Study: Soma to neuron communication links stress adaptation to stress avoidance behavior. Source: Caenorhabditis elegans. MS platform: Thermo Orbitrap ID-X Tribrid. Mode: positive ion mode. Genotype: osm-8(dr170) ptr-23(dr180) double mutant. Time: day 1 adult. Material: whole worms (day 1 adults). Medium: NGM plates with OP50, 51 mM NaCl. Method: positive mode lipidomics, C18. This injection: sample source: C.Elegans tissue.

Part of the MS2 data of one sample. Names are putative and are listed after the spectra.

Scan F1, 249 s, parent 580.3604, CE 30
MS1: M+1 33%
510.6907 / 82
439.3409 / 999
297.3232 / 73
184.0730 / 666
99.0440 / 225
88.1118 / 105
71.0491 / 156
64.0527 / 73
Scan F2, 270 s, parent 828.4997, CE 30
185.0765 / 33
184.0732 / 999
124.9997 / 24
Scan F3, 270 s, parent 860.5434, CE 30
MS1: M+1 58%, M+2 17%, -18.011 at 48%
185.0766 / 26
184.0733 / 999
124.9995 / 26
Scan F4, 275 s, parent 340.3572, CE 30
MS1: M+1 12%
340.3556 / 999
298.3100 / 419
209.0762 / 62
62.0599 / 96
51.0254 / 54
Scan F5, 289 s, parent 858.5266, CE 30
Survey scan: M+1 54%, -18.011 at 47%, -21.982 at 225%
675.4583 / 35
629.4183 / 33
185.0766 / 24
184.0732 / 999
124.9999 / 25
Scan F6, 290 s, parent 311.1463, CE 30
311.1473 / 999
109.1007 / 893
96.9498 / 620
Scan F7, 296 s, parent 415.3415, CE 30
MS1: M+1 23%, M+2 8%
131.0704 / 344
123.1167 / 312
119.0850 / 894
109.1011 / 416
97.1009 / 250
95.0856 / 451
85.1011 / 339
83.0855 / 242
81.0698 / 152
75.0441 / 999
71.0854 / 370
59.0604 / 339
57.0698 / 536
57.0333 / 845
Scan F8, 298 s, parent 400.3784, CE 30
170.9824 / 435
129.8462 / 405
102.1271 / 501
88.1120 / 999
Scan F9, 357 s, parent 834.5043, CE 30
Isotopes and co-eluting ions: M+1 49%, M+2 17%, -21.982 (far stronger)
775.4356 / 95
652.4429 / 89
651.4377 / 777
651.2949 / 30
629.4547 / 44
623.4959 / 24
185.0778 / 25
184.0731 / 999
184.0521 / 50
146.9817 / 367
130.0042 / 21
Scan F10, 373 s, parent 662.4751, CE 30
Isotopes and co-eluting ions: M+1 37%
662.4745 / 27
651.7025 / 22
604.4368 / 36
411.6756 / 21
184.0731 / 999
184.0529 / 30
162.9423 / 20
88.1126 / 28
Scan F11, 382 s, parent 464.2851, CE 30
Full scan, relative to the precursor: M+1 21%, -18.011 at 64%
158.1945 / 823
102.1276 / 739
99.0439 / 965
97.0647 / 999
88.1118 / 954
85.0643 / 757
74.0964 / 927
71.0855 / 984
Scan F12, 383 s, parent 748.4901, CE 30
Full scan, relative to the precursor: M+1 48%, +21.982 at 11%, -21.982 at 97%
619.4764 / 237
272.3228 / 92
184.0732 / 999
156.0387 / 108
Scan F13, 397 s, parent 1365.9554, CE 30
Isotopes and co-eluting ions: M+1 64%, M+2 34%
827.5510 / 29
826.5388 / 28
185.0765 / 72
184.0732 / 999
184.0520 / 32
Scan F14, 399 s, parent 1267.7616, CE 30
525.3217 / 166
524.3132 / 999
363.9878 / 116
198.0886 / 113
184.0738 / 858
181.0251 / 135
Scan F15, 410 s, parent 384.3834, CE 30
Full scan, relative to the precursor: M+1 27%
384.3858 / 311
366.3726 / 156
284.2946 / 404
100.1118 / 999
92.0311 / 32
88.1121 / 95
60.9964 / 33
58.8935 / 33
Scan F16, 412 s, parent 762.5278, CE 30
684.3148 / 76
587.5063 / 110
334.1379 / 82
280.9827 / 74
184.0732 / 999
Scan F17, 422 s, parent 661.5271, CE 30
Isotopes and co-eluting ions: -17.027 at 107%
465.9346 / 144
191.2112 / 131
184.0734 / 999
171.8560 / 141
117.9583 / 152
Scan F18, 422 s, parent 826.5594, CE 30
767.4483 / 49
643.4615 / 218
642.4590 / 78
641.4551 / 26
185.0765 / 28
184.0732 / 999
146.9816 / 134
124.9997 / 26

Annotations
F1 (580.3604): The ion is C28H55NO9P+. Class: Glycerophospholipids.
Peak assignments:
- m/z 71.0491 C4H7O+
- m/z 88.1118 C5H14N+
- m/z 99.0440 C5H7O2+
- m/z 184.0730 C5H15NO4P+
- m/z 439.3409 C26H47O5+
F2 (828.4997): The ion is C41H76NNaO12P+. Another ion of the same compound would help confirm this. Estimated probability 0.90.
F3 (860.5434): Unassigned.
F4 (340.3572): The ion is C22H46NO+.
Peak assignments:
- m/z 62.0599 C2H8NO+
- m/z 298.3100 C19H40NO+ (C3H6 lost)
- m/z 340.3556 C22H46NO+ precursor
F5 (858.5266): The ion is C46H78NNaO10P+. Class: Glycerophospholipids. Another ion of the same compound would help confirm this. Estimated probability 0.91.
F6 (311.1463): The ion is C14H24NaO6+. Another ion of the same compound would help confirm this. Estimated probability 0.93.
Peak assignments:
- m/z 109.1007 C8H13+
- m/z 311.1473 C14H24NaO6+ precursor
F7 (415.3415): The ion is C24H47O5+. Class: Glycerolipids. Estimated probability 0.99.
Peak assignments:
- m/z 57.0333 C3H5O+
- m/z 57.0698 C4H9+
- m/z 71.0854 C5H11+
- m/z 75.0441 C3H7O2+
- m/z 81.0698 C6H9+
- m/z 83.0855 C6H11+
- m/z 85.1011 C6H13+
- m/z 95.0856 C7H11+
- m/z 97.1009 C7H13+
- m/z 109.1011 C8H13+
- m/z 119.0850 C9H11+
- m/z 123.1167 C9H15+
- m/z 131.0704 C6H11O3+
F8 (400.3784): The ion is C24H50NO3+. Estimated probability 0.96.
Peak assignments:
- m/z 88.1120 C5H14N+
- m/z 102.1271 C6H16N+
F9 (834.5043): The ion is C47H74NNaO8P+. Class: Glycerophospholipids. Estimated probability 0.93.
Peak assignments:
- m/z 146.9817 C2H5NaO4P+
- m/z 629.4547 C42H61O4+
F10 (662.4751): PC 27:1, C35H68NO8P, [M+H]+; phosphatidylcholine by its class-specific fragments.
Peak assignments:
- m/z 184.0731 C5H15NO4P+
- m/z 662.4745 C35H69NO8P+ precursor
F11 (464.2851): Ion formula probably C22H42NO9+. Another ion of the same compound would help confirm this.
Peak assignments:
- m/z 71.0855 C5H11+
- m/z 74.0964 C4H12N+
- m/z 85.0643 C5H9O+
- m/z 88.1118 C5H14N+
- m/z 97.0647 C6H9O+
- m/z 99.0439 C5H7O2+
- m/z 102.1276 C6H16N+
F12 (748.4901): The ion is C40H72NNaO8P+. Class: Glycerophospholipids. Another ion of the same compound would help confirm this.
F13 (1365.9554): No annotation.
F14 (1267.7616): Unknown.
F15 (384.3834): Likely formula C24H49NO2 ([M+H]+, ion C24H50NO2+). Class: Fatty Acyls.
Peak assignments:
- m/z 88.1121 C5H14N+
- m/z 100.1118 C6H14N+
- m/z 284.2946 C18H38NO+
- m/z 366.3726 C24H48NO+ (H2O lost)
- m/z 384.3858 C24H50NO2+ precursor
F16 (762.5278): The ion is C40H77NO10P+. Class: Glycerophospholipids. Estimated probability 0.90.
Peak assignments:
- m/z 184.0732 C5H15NO4P+
F17 (661.5271): [M+H]+ of SM 31:1;O2, C36H73N2O6P (rule-based lipid annotation).
Peak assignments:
- m/z 184.0734 C5H15NO4P+
F18 (826.5594): The ion is C45H81NO10P+. Class: Glycerophospholipids. Estimated probability 0.99.
Peak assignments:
- m/z 184.0732 C5H15NO4P+
Possible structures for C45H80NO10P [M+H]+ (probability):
- CCCCCCCCCCCCCCCCC(=O)OC(COC(=O)CCCC=CCC1C=CC(=O)C1C=CC(O)CCCCC)COP(=O)([O-])OCC[N+](C)(C)C (11%)
- CCCCCCCCCCCCCCCCC(=O)OCC(COP(=O)([O-])OCC[N+](C)(C)C)OC(=O)CCCC=CCC1C=CC(=O)C1C=CC(O)CCCCC (7%)
- something else (82%)
